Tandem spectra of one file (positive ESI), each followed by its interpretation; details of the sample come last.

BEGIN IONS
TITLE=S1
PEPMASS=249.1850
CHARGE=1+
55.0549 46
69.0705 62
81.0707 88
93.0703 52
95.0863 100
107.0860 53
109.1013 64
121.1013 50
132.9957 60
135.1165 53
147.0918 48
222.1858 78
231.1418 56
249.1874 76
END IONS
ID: Composition C16H25O2+; not identified further. Estimated probability 0.99. Retention 13.3 min.
Fragment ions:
249.1874 = precursor
135.1165 = C10H15+ (loss of C6H10O2)
121.1013 = C9H13+ (loss of C7H12O2)
109.1013 = C8H13+ (loss of C8H12O2)
107.0860 = C8H11+ (loss of C8H14O2)
95.0863 = C7H11+ (loss of C9H14O2)
93.0703 = C7H9+ (loss of C9H16O2)
81.0707 = C6H9+ (loss of C10H16O2)
69.0705 = C5H9+ (loss of C11H16O2)
55.0549 = C4H7+ (loss of C12H18O2)

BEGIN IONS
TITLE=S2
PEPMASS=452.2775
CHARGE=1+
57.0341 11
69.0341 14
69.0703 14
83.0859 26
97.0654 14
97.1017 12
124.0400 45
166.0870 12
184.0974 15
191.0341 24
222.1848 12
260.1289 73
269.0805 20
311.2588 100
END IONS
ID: Fragments are those of a lysophosphatidylethanolamine. Mass fits LPE 16:1, C21H42NO7P, as [M+H]+. Retention 13.3 min.
Fragment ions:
311.2588 = C19H35O3+ (loss of C2H8NO4P)
269.0805 = C9H18O7P+ (loss of C12H25N)
191.0341 = C10H7O4+
184.0974 = C9H14NO3+
166.0870 = C9H12NO2+
124.0400 = C6H6NO2+
97.1017 = C7H13+
97.0654 = C6H9O+
83.0859 = C6H11+
69.0703 = C5H9+
69.0341 = C4H5O+
57.0341 = C3H5O+

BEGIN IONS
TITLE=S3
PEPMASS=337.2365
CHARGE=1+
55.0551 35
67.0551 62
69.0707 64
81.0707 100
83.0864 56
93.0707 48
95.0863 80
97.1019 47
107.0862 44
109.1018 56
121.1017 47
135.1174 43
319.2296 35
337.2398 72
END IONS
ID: Level 4: C20H33O4+. Retention 13.5 min.
Fragment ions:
337.2398 = precursor
135.1174 = C10H15+
121.1017 = C9H13+
109.1018 = C8H13+
107.0862 = C8H11+
97.1019 = C7H13+
95.0863 = C7H11+
93.0707 = C7H9+
83.0864 = C6H11+
81.0707 = C6H9+
69.0707 = C5H9+
67.0551 = C5H7+
55.0551 = C4H7+

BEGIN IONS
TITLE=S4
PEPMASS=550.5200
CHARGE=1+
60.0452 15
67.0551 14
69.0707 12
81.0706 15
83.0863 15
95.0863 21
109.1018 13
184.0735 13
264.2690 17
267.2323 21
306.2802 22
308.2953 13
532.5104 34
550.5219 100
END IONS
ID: ceramide; Cer 35:2;O2; C35H67NO3; [M+H]+. Retention 13.3 min.
Fragment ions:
550.5219 = precursor
532.5104 = C35H66NO2+ (loss of H2O)
308.2953 = C20H38NO+
306.2802 = C20H36NO+
267.2323 = C17H31O2+
264.2690 = C18H34N+
109.1018 = C8H13+
95.0863 = C7H11+
83.0863 = C6H11+
81.0706 = C6H9+
69.0707 = C5H9+
67.0551 = C5H7+
60.0452 = C2H6NO+

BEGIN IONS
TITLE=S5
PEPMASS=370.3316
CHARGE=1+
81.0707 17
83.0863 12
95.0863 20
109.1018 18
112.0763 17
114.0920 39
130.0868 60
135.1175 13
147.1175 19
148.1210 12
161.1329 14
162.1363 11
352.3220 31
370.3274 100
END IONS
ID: No confident match or formula. Retention 13.5 min.

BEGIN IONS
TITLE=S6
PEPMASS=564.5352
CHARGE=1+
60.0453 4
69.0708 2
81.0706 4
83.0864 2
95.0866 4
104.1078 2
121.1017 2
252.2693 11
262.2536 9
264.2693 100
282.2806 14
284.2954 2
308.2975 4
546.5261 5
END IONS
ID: Fragments are those of a ceramide. Mass fits Cer 18:1;O2/18:1, C36H69NO3, as [M+H]+. Retention 13.4 min.
Fragment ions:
546.5261 = C36H68NO2+ (loss of H2O)
282.2806 = C18H36NO+
264.2693 = C18H34N+
262.2536 = C18H32N+
252.2693 = C17H34N+

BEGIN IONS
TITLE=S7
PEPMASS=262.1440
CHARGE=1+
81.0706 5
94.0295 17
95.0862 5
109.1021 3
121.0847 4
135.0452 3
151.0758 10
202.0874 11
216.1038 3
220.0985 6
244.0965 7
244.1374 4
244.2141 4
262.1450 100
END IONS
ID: Composition C15H20NO3+; not identified further. Estimated probability 0.99. Retention 13.4 min.
Fragment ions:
262.1450 = precursor
220.0985 = C12H14NO3+ (loss of C3H6)
216.1038 = C13H14NO2+ (loss of C2H6O)
202.0874 = C12H12NO2+ (loss of C3H8O)
151.0758 = C9H11O2+ (loss of C6H9NO)
135.0452 = C8H7O2+ (loss of C7H13NO)
109.1021 = C8H13+ (loss of C7H7NO3)
95.0862 = C7H11+ (loss of C8H9NO3)
94.0295 = C5H4NO+ (loss of C10H16O2)
81.0706 = C6H9+ (loss of C9H11NO3)

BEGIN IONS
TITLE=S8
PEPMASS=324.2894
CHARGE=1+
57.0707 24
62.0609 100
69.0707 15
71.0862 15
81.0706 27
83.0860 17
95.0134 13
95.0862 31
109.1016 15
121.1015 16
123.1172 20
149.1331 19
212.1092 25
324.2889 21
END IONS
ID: [M+H]+ of NAE 18:2, C20H37NO2 (rule-based lipid annotation). Retention 13.4 min.
Fragment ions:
324.2889 = precursor
149.1331 = C11H17+ (loss of C9H21NO2)
123.1172 = C9H15+
121.1015 = C9H13+
109.1016 = C8H13+
95.0862 = C7H11+
95.0134 = C5H3O2+
83.0860 = C6H11+
81.0706 = C6H9+
71.0862 = C5H11+
69.0707 = C5H9+
62.0609 = C2H8NO+
57.0707 = C4H9+

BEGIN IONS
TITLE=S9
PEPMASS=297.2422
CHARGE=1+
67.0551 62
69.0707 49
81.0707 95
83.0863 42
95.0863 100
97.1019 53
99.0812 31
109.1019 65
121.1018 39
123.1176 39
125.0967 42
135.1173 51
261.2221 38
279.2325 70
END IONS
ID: Composition C18H33O3+; not identified further. Estimated probability 1.00. Retention 13.4 min.
Fragment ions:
279.2325 = C18H31O2+ (loss of H2O)
261.2221 = C18H29O+ (loss of 2 H2O)
135.1173 = C10H15+ (loss of C8H18O3)
125.0967 = C8H13O+ (loss of C10H20O2)
123.1176 = C9H15+ (loss of C9H18O3)
121.1018 = C9H13+ (loss of C9H20O3)
109.1019 = C8H13+ (loss of C10H20O3)
99.0812 = C6H11O+ (loss of C12H22O2)
97.1019 = C7H13+
95.0863 = C7H11+
83.0863 = C6H11+
81.0707 = C6H9+
69.0707 = C5H9+
67.0551 = C5H7+

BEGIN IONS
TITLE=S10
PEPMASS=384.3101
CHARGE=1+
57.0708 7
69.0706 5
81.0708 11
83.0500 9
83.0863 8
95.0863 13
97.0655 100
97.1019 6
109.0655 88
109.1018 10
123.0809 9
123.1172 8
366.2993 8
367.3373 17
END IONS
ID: Tentative composition C22H42NO4+. Estimated probability 0.65. Retention 13.5 min.
Fragment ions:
123.1172 = C9H15+
123.0809 = C8H11O+
109.1018 = C8H13+
109.0655 = C7H9O+
97.1019 = C7H13+
97.0655 = C6H9O+
95.0863 = C7H11+
83.0863 = C6H11+
83.0500 = C5H7O+
81.0708 = C6H9+
69.0706 = C5H9+
57.0708 = C4H9+

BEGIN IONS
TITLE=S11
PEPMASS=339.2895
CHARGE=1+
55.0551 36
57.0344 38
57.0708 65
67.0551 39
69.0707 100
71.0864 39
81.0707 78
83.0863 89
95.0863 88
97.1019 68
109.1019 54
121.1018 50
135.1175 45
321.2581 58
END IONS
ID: Likely formula C21H40O4 ([M+H-H2O]+, ion C21H39O3+). Likely class: Glycerolipids. Estimated probability 0.95. Retention 13.3 min.
Fragment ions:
135.1175 = C10H15+
121.1018 = C9H13+
109.1019 = C8H13+
97.1019 = C7H13+
95.0863 = C7H11+
83.0863 = C6H11+
81.0707 = C6H9+
71.0864 = C5H11+
69.0707 = C5H9+
67.0551 = C5H7+
57.0708 = C4H9+
57.0344 = C3H5O+
55.0551 = C4H7+

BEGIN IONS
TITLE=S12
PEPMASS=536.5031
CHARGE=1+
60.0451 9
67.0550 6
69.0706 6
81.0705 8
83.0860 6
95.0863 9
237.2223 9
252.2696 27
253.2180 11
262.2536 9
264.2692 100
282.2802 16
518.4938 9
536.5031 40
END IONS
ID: Lipid: Cer 18:1;O2/16:1 (C34H65NO3, [M+H]+). Retention 13.5 min.
Fragment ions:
536.5031 = precursor
518.4938 = C34H64NO2+ (loss of H2O)
282.2802 = C18H36NO+
264.2692 = C18H34N+
262.2536 = C18H32N+
253.2180 = C16H29O2+
252.2696 = C17H34N+
237.2223 = C16H29O+
95.0863 = C7H11+
83.0860 = C6H11+
81.0705 = C6H9+
69.0706 = C5H9+
67.0550 = C5H7+
60.0451 = C2H6NO+

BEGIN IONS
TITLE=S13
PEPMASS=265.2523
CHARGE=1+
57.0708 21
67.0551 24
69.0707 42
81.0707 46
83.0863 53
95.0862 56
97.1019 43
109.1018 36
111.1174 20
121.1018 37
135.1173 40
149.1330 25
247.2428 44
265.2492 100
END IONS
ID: Lipid FA 18:1 (C18H34O2, [M+H-H2O]+), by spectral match. The chain is known only by its carbons and double bonds. Retention 13.5 min.
Fragment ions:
247.2428 = C18H31+ (loss of H2O)
149.1330 = C11H17+ (loss of C7H16O)
135.1173 = C10H15+ (loss of C8H18O)
121.1018 = C9H13+ (loss of C9H20O)
111.1174 = C8H15+ (loss of C10H18O)
109.1018 = C8H13+ (loss of C10H20O)
97.1019 = C7H13+ (loss of C11H20O)
95.0862 = C7H11+ (loss of C11H22O)
83.0863 = C6H11+ (loss of C12H22O)
81.0707 = C6H9+ (loss of C12H24O)
69.0707 = C5H9+ (loss of C13H24O)
67.0551 = C5H7+ (loss of C13H26O)
57.0708 = C4H9+

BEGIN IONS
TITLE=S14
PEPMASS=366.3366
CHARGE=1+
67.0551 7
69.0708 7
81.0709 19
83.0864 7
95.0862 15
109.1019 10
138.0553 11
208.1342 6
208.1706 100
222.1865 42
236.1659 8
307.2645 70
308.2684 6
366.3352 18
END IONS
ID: Composition C23H44NO2+; not identified further. Estimated probability 1.00. Retention 13.4 min.
Fragment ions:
366.3352 = precursor
307.2645 = C20H35O2+ (loss of C3H9N)
222.1865 = C14H24NO+ (loss of C9H20O)
208.1706 = C13H22NO+ (loss of C10H22O)
109.1019 = C8H13+
95.0862 = C7H11+
83.0864 = C6H11+
81.0709 = C6H9+
69.0708 = C5H9+
67.0551 = C5H7+

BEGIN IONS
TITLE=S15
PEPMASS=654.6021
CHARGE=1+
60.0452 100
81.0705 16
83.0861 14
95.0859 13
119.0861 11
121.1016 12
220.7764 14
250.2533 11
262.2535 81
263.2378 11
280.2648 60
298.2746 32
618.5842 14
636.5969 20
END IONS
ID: Likely formula C40H79NO5 ([M+H]+, ion C40H80NO5+). Estimated probability 0.96. Retention 13.5 min.
Fragment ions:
636.5969 = C40H78NO4+ (loss of H2O)
618.5842 = C40H76NO3+ (loss of 2 H2O)
298.2746 = C18H36NO2+
280.2648 = C18H34NO+
263.2378 = C18H31O+
262.2535 = C18H32N+
250.2533 = C17H32N+
121.1016 = C9H13+
119.0861 = C9H11+
95.0859 = C7H11+
83.0861 = C6H11+
81.0705 = C6H9+
60.0452 = C2H6NO+

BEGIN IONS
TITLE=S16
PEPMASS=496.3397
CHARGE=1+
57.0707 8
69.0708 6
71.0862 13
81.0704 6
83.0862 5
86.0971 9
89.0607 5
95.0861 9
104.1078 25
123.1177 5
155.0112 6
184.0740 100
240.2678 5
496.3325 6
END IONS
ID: Level 3: LPC 16:0 | C24H50NO7P | [M+H]+. Retention 13.4 min.
Fragment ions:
184.0740 = C5H15NO4P+
155.0112 = C3H8O5P+
123.1177 = C9H15+
104.1078 = C5H14NO+
95.0861 = C7H11+
86.0971 = C5H12N+
83.0862 = C6H11+
81.0704 = C6H9+
71.0862 = C5H11+
69.0708 = C5H9+
57.0707 = C4H9+

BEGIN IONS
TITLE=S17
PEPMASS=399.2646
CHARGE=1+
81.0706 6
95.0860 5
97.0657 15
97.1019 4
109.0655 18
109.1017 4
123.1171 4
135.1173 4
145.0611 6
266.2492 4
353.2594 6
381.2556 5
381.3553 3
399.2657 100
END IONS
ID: C24H35N2O3+ fits the precursor and fragments; [M+H]+ of C24H34N2O3. Structure not assigned. Retention 13.5 min.
Fragment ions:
399.2657 = precursor
381.2556 = C24H33N2O2+ (loss of H2O)
353.2594 = C23H33N2O+ (loss of CH2O2)
145.0611 = C5H9N2O3+
135.1173 = C10H15+
123.1171 = C9H15+
109.1017 = C8H13+
109.0655 = C7H9O+
97.1019 = C7H13+
97.0657 = C6H9O+
95.0860 = C7H11+
81.0706 = C6H9+

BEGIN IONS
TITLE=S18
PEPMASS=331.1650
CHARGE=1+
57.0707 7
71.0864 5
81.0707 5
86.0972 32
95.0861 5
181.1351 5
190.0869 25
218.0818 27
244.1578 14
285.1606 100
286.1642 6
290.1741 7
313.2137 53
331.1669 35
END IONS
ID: Composition C18H23N2O4+; not identified further. Likely class: Carboxylic acids and derivatives. Estimated probability 0.93. Retention 13.3 min.
Fragment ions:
331.1669 = precursor
285.1606 = C17H21N2O2+ (loss of CH2O2)
244.1578 = C15H20N2O+•
218.0818 = C12H12NO3+ (loss of C6H11NO)
190.0869 = C11H12NO2+ (loss of C7H11NO2)
181.1351 = C10H17N2O+ (loss of C8H6O3)
95.0861 = C7H11+
86.0972 = C5H12N+
81.0707 = C6H9+
71.0864 = C5H11+
57.0707 = C4H9+

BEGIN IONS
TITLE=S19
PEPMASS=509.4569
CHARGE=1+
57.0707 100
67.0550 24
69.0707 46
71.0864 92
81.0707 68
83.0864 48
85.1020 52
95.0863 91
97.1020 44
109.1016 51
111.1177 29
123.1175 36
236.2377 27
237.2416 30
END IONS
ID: Tentative composition C32H61O4+. Retention 13.5 min.
Fragment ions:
123.1175 = C9H15+
111.1177 = C8H15+
109.1016 = C8H13+
97.1020 = C7H13+
95.0863 = C7H11+
85.1020 = C6H13+
83.0864 = C6H11+
81.0707 = C6H9+
71.0864 = C5H11+
69.0707 = C5H9+
67.0550 = C5H7+
57.0707 = C4H9+

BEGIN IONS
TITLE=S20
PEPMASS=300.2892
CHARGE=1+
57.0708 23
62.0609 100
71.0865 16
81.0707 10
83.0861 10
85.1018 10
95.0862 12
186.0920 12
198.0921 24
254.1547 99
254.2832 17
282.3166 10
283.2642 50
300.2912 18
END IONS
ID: Level 3: NAE 16:0 | C18H37NO2 | [M+H]+. Retention 13.4 min.
Fragment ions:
300.2912 = precursor
283.2642 = C18H35O2+ (loss of NH3)
95.0862 = C7H11+
85.1018 = C6H13+
83.0861 = C6H11+
81.0707 = C6H9+
71.0865 = C5H11+
62.0609 = C2H8NO+
57.0708 = C4H9+

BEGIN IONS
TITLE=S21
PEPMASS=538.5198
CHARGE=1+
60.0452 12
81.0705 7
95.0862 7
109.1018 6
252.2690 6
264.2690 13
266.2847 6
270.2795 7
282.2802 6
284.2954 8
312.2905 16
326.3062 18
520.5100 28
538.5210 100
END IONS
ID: Lipid: Cer 18:1;O2/16:0 (C34H67NO3, [M+H]+). Retention 13.5 min.
Fragment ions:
538.5210 = precursor
520.5100 = C34H66NO2+ (loss of H2O)
326.3062 = C20H40NO2+
312.2905 = C19H38NO2+
284.2954 = C18H38NO+
282.2802 = C18H36NO+
270.2795 = C17H36NO+
266.2847 = C18H36N+
264.2690 = C18H34N+
252.2690 = C17H34N+
109.1018 = C8H13+
95.0862 = C7H11+
81.0705 = C6H9+
60.0452 = C2H6NO+

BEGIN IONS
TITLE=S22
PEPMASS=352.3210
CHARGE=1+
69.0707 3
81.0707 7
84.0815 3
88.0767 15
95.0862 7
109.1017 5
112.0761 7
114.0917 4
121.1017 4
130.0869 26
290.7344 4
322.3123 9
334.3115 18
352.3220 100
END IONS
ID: Composition C22H42NO2+; not identified further. Estimated probability 1.00. Retention 13.4 min.
Fragment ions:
352.3220 = precursor
334.3115 = C22H40NO+ (loss of H2O)
322.3123 = C21H40NO+ (loss of CH2O)
130.0869 = C6H12NO2+
121.1017 = C9H13+
114.0917 = C6H12NO+
112.0761 = C6H10NO+
109.1017 = C8H13+
95.0862 = C7H11+
88.0767 = C4H10NO+
84.0815 = C5H10N+
81.0707 = C6H9+
69.0707 = C5H9+

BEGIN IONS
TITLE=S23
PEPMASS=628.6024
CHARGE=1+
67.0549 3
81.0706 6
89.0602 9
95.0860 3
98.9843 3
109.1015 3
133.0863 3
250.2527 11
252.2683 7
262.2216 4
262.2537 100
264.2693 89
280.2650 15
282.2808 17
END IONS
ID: Cer 42:3;O2, C42H79NO3, [M+H-H2O]+; ceramide by its class-specific fragments. Retention 13.5 min.
Fragment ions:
282.2808 = C18H36NO+
280.2650 = C18H34NO+
264.2693 = C18H34N+
262.2537 = C18H32N+
81.0706 = C6H9+

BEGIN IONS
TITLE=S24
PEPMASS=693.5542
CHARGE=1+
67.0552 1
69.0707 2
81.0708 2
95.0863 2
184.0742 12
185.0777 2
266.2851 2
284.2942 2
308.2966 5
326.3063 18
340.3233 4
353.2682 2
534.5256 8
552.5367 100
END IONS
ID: Composition C37H78N2O7P+; not identified further. Likely class: Organic phosphoric acids and derivatives. Estimated probability 0.97. Retention 13.4 min.
Fragment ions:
552.5367 = C35H70NO3+ (loss of C2H8NO4P)
534.5256 = C35H68NO2+ (loss of C2H10NO5P)
326.3063 = C20H40NO2+
308.2966 = C20H38NO+
184.0742 = C5H15NO4P+

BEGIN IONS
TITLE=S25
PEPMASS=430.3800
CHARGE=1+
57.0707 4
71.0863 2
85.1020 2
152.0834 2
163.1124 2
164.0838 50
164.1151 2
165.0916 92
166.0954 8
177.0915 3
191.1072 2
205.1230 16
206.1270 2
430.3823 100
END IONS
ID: No confident match or formula. Retention 13.5 min.

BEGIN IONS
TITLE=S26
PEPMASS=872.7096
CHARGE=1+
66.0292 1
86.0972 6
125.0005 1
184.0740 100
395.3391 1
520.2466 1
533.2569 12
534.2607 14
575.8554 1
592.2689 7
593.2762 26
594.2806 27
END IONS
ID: Level 3: PC 42:1 | C50H98NO8P | [M+H]+. Retention 13.4 min.
Fragment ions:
184.0740 = C5H15NO4P+
86.0972 = C5H12N+

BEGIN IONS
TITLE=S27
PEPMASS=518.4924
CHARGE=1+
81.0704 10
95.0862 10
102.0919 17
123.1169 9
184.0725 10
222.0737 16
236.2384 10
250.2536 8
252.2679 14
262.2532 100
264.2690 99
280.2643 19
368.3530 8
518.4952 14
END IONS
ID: Tentative composition C34H64NO2+. This ion alone may not settle the call. Estimated probability 0.88. Retention 13.5 min.
Fragment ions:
518.4952 = precursor
368.3530 = C23H46NO2+ (loss of C11H18)
280.2643 = C18H34NO+
264.2690 = C18H34N+
262.2532 = C18H32N+
250.2536 = C17H32N+
236.2384 = C16H30N+
123.1169 = C9H15+
102.0919 = C5H12NO+
95.0862 = C7H11+
81.0704 = C6H9+

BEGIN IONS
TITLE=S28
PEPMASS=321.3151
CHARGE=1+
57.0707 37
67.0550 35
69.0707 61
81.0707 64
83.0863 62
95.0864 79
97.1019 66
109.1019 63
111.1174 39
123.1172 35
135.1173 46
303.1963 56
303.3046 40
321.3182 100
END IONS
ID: Composition C22H41O+; not identified further. Estimated probability 1.00. Retention 13.5 min.
Fragment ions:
321.3182 = precursor
135.1173 = C10H15+ (loss of C12H26O)
123.1172 = C9H15+ (loss of C13H26O)
111.1174 = C8H15+
109.1019 = C8H13+
97.1019 = C7H13+
95.0864 = C7H11+
83.0863 = C6H11+
81.0707 = C6H9+
69.0707 = C5H9+
67.0550 = C5H7+
57.0707 = C4H9+

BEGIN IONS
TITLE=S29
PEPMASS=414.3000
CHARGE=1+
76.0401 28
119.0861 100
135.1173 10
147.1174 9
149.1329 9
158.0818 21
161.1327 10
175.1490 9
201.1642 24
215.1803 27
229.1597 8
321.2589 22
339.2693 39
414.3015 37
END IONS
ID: Composition C26H40NO3+; not identified further. Likely class: Steroids and steroid derivatives. Estimated probability 1.00. Retention 13.5 min.
Fragment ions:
414.3015 = precursor
339.2693 = C24H35O+ (loss of C2H5NO2)
321.2589 = C24H33+ (loss of C2H7NO3)
229.1597 = C16H21O+ (loss of C10H19NO2)
215.1803 = C16H23+ (loss of C10H17NO3)
201.1642 = C15H21+
175.1490 = C13H19+
161.1327 = C12H17+
158.0818 = C7H12NO3+
149.1329 = C11H17+
147.1174 = C11H15+
135.1173 = C10H15+
119.0861 = C9H11+
76.0401 = C2H6NO2+

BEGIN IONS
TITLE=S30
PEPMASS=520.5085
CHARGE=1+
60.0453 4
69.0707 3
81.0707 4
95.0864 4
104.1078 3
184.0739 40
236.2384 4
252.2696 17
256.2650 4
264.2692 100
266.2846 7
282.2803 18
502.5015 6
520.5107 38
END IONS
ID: Level 3: Cer 18:1;O2/16:0 | C34H67NO3 | [M+H-H2O]+. Retention 13.4 min.
Fragment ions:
520.5107 = precursor
502.5015 = C34H64NO+ (loss of H2O)
282.2803 = C18H36NO+
266.2846 = C18H36N+
264.2692 = C18H34N+
252.2696 = C17H34N+
236.2384 = C16H30N+

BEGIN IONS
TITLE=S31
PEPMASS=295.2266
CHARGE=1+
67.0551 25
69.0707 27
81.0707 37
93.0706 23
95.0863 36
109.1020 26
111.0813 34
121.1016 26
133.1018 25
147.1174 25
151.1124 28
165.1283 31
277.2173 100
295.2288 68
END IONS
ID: Composition C18H31O3+; not identified further. Estimated probability 1.00. Retention 13.4 min.
Fragment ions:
295.2288 = precursor
277.2173 = C18H29O2+ (loss of H2O)
165.1283 = C11H17O+ (loss of C7H14O2)
151.1124 = C10H15O+ (loss of C8H16O2)
147.1174 = C11H15+ (loss of C7H16O3)
133.1018 = C10H13+ (loss of C8H18O3)
121.1016 = C9H13+ (loss of C9H18O3)
111.0813 = C7H11O+ (loss of C11H20O2)
109.1020 = C8H13+ (loss of C10H18O3)
95.0863 = C7H11+
93.0706 = C7H9+
81.0707 = C6H9+
69.0707 = C5H9+
67.0551 = C5H7+

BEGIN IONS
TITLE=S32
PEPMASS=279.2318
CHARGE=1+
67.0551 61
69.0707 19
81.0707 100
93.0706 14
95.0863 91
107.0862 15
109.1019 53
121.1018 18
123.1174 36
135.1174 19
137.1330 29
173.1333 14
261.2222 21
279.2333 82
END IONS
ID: Composition C18H31O2+; not identified further. Likely class: Fatty Acyls. Estimated probability 1.00. Retention 13.4 min.
Fragment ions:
279.2333 = precursor
261.2222 = C18H29O+ (loss of H2O)
137.1330 = C10H17+ (loss of C8H14O2)
135.1174 = C10H15+ (loss of C8H16O2)
123.1174 = C9H15+ (loss of C9H16O2)
121.1018 = C9H13+ (loss of C9H18O2)
109.1019 = C8H13+ (loss of C10H18O2)
107.0862 = C8H11+ (loss of C10H20O2)
95.0863 = C7H11+ (loss of C11H20O2)
93.0706 = C7H9+ (loss of C11H22O2)
81.0707 = C6H9+ (loss of C12H22O2)
69.0707 = C5H9+
67.0551 = C5H7+

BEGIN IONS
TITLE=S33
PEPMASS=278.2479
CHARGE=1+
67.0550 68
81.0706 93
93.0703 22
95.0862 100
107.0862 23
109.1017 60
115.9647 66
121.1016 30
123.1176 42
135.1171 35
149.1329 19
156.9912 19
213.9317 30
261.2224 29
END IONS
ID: Composition C18H32NO+; not identified further. Estimated probability 0.98. Retention 13.5 min.
Fragment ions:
261.2224 = C18H29O+ (loss of NH3)
149.1329 = C11H17+ (loss of C7H15NO)
135.1171 = C10H15+ (loss of C8H17NO)
123.1176 = C9H15+ (loss of C9H17NO)
121.1016 = C9H13+ (loss of C9H19NO)
109.1017 = C8H13+ (loss of C10H19NO)
107.0862 = C8H11+ (loss of C10H21NO)
95.0862 = C7H11+ (loss of C11H21NO)
93.0703 = C7H9+ (loss of C11H23NO)
81.0706 = C6H9+ (loss of C12H23NO)
67.0550 = C5H7+

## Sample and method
Source given for the study: cereal vinegar sediment (food)
MS platform: Q Exactive HF-X
This injection: method: positive mode, HSS T3, Q Exactive HF-X; extract: 80% methanol; material: cereal vinegar sediment
Title: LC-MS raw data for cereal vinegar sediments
